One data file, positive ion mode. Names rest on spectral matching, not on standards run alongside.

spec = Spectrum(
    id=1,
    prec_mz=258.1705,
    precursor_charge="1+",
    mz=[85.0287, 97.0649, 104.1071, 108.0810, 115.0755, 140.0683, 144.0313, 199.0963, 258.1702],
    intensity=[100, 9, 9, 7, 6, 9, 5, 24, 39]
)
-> Fragment formulas: 199.0963 C10H15O4+, 115.0755 C6H11O2+, 108.0810 C7H10N+, 104.1071 C5H14NO+, 97.0649 C6H9O+, 85.0287 C4H5O2+. Composition C13H24NO4+; not identified further. Likely class: Fatty Acyls. Confidence 1.00. It comes off at 154 s.

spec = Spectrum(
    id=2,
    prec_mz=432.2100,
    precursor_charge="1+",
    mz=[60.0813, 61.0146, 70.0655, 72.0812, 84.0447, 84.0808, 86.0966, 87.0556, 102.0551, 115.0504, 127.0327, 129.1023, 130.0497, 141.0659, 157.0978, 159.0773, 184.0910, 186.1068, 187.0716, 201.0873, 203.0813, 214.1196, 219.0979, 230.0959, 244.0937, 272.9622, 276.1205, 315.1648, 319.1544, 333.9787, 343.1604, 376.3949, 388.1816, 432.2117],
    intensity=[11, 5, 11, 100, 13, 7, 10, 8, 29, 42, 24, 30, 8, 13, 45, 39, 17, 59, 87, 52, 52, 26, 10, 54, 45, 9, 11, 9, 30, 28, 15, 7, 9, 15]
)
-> Peaks explained: 203.0813 C11H11N2O2+, 187.0716 C7H11N2O4+, 72.0812 C4H10N+. Ion C17H30N5O8+, likely [M+H]+ of C17H29N5O8; structure open. Likely class: Polypeptides. Confidence 0.94. It comes off at 23 s.
Possible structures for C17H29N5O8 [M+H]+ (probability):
0.12 CC(NC(=O)C(CCC(=O)O)NC(=O)CNC(=O)CNC(=O)C(N)C(C)C)C(=O)O (in silico)
0.88 something else

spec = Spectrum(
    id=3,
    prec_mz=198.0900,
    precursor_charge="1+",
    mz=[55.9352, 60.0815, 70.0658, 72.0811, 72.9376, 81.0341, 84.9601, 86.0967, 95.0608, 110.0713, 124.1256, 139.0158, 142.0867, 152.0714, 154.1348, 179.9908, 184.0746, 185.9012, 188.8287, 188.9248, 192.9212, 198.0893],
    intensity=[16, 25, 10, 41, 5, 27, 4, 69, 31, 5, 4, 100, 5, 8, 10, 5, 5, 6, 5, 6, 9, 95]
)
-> Composition C6H17NO4P+; not identified further. Confidence 0.91. It comes off at 27 s.
Possible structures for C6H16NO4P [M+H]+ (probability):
0.17 2-[hydroxy(methoxy)phosphoryl]oxyethyl-trimethylazanium, COP(=O)([O-])OCC[N+](C)(C)C
0.83 something else

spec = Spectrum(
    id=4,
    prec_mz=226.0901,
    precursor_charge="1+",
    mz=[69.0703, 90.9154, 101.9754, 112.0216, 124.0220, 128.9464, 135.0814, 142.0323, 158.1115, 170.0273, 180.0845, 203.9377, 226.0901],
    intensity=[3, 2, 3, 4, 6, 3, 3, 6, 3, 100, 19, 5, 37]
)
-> Best ion formula, uncertain: C11H16NO2S+. Confidence 0.73. It comes off at 198 s.

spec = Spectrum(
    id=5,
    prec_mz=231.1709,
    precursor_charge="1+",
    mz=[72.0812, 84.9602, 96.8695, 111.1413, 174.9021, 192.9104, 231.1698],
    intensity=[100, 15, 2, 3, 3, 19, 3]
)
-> Ion C11H23N2O3+, likely [M+H]+ of C11H22N2O3; structure open. Likely class: Carboxylic acids and derivatives. Confidence 0.97. It comes off at 65 s.

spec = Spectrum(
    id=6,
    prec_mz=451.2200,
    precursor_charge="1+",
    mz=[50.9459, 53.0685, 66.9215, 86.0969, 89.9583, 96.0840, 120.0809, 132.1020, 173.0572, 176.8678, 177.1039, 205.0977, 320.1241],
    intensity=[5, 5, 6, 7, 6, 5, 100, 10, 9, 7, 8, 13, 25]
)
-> Ion C21H31N4O7+, likely [M+H]+ of C21H30N4O7; structure open. Likely class: Polypeptides. Confidence 0.96. It comes off at 169 s.
Possible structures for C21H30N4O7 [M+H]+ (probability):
0.07 CC(C)CC(NC(=O)C(CC(=O)O)NC(=O)CNC(=O)C(N)Cc1ccccc1)C(=O)O (in silico)
0.03 CCC(C)C(NC(=O)C(CC(=O)O)NC(=O)CNC(=O)C(N)Cc1ccccc1)C(=O)O (in silico)
0.90 something else

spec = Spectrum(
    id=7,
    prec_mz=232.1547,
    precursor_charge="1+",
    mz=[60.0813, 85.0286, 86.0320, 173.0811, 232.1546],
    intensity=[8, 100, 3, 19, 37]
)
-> C11H21NO4, seen as [M+H]+: CAR 4:0. It comes off at 34 s.

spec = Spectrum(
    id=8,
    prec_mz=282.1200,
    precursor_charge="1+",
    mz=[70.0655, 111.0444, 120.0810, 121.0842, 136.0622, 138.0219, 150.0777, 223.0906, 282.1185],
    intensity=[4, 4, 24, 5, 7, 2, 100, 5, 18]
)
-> Composition C11H16N5O4+; not identified further. Likely class: Purine nucleosides. Confidence 1.00. It comes off at 28 s.

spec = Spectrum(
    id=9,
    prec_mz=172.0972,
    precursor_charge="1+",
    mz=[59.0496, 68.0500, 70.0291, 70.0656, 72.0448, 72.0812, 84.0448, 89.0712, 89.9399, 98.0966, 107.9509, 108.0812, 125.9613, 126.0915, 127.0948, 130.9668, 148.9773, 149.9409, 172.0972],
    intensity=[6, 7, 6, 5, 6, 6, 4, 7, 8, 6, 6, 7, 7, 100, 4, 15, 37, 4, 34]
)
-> Peaks explained: 126.0915 C7H12NO+, 68.0500 C4H6N+. Composition C8H14NO3+; not identified further. Confidence 1.00. It comes off at 87 s.

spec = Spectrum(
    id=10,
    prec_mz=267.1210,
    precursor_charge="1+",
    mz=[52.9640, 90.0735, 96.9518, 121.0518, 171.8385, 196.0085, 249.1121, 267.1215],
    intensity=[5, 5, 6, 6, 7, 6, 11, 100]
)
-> No annotation. It comes off at 142 s.

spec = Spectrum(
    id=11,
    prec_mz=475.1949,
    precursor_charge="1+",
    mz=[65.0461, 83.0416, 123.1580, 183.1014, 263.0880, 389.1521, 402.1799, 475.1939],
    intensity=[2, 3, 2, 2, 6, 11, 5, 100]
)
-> Not annotated. It comes off at 199 s.

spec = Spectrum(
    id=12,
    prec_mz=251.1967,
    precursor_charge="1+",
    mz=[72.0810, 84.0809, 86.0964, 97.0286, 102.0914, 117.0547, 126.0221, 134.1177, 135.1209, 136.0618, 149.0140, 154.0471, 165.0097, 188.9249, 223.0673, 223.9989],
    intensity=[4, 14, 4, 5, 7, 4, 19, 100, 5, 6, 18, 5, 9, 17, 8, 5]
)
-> Assigned ions: 134.1177 C6H16NO2+, 84.0809 C5H10N+. Composition C11H27N2O4+; not identified further. Confidence 0.96. It comes off at 17 s.
Possible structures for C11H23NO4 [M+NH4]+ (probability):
0.31 tert-butyl N,N-bis(2-methoxyethyl)carbamate, COCCN(CCOC)C(=O)OC(C)(C)C
0.69 something else

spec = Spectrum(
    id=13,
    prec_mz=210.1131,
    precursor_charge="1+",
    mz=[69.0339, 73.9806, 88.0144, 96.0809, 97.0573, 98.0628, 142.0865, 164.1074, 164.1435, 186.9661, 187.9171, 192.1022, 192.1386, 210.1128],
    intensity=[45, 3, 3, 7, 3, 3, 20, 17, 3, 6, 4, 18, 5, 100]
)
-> Composition C11H16NO3+; not identified further. Confidence 0.99. It comes off at 164 s.

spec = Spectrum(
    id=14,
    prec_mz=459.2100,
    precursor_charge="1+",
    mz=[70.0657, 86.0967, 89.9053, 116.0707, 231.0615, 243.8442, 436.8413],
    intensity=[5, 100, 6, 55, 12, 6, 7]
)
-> Peaks explained: 231.0615 C8H11N2O6+, 116.0707 C5H10NO2+, 86.0967 C5H12N+. Ion C19H31N4O9+, likely [M+H]+ of C19H30N4O9; structure open. Confidence 0.97. It comes off at 134 s.
Possible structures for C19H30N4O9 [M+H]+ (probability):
0.05 CC(C)CC(NC(=O)C(CC(=O)O)NC(=O)C(N)CC(=O)O)C(=O)N1CCCC1C(=O)O (in silico)
0.05 CCC(C)C(NC(=O)C(CC(=O)O)NC(=O)C(N)CC(=O)O)C(=O)N1CCCC1C(=O)O (in silico)
0.90 something else

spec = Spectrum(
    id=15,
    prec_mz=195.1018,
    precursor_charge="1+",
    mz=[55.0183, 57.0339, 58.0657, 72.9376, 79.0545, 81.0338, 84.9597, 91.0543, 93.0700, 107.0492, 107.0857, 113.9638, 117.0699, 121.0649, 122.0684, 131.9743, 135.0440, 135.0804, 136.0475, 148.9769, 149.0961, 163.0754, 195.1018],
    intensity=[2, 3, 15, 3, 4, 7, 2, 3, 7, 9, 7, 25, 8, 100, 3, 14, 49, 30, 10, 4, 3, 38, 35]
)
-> Composition C11H15O3+; not identified further. Confidence 0.99. It comes off at 200 s.

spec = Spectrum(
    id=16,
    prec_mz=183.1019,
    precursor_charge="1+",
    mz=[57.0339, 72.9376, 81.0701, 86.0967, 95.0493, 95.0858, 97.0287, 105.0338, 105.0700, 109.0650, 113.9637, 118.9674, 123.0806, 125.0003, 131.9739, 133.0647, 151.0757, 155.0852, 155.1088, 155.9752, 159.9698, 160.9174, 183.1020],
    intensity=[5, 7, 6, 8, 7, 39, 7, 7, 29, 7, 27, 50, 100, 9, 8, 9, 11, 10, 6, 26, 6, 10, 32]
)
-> Composition C10H15O3+; not identified further. Confidence 1.00. It comes off at 189 s.

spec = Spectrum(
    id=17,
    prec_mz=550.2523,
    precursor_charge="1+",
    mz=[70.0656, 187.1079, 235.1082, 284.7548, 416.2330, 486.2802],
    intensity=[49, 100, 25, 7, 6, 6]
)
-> Ion C25H36N5O9+, likely [M+H]+ of C25H35N5O9; structure open. Likely class: Polypeptides. Confidence 0.96. It comes off at 137 s.
Possible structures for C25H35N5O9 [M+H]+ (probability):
0.20 CC(NC(=O)C1CCCN1C(=O)C(NC(=O)C(Cc1ccccc1)NC(=O)C(N)CC(=O)O)C(C)O)C(=O)O (in silico)
0.80 something else

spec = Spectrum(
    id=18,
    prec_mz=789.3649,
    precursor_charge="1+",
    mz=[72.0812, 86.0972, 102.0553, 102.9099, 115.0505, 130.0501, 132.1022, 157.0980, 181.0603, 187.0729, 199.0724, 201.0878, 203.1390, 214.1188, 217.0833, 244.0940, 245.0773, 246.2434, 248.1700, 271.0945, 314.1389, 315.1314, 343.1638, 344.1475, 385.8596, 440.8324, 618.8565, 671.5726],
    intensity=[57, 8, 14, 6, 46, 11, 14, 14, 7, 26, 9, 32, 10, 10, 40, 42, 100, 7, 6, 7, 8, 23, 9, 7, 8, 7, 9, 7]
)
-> Ion C32H53N8O15+, likely [M+H]+ of C32H52N8O15; structure open. Confidence 0.92. It comes off at 155 s.

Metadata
Source: Mus musculus
Mass spectrometer: Q Exactive
Study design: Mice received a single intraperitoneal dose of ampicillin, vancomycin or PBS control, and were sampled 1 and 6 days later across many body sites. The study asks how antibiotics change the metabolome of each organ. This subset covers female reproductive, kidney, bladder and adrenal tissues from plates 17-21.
Sample metadata: sex: female; extract: methanol-water (1:1); method: C18 reverse phase, positive ESI, Q Exactive; material: kidney
Title: ABX 3D Mouse Plates 17-21
Tags: Antibiotics, mouse models
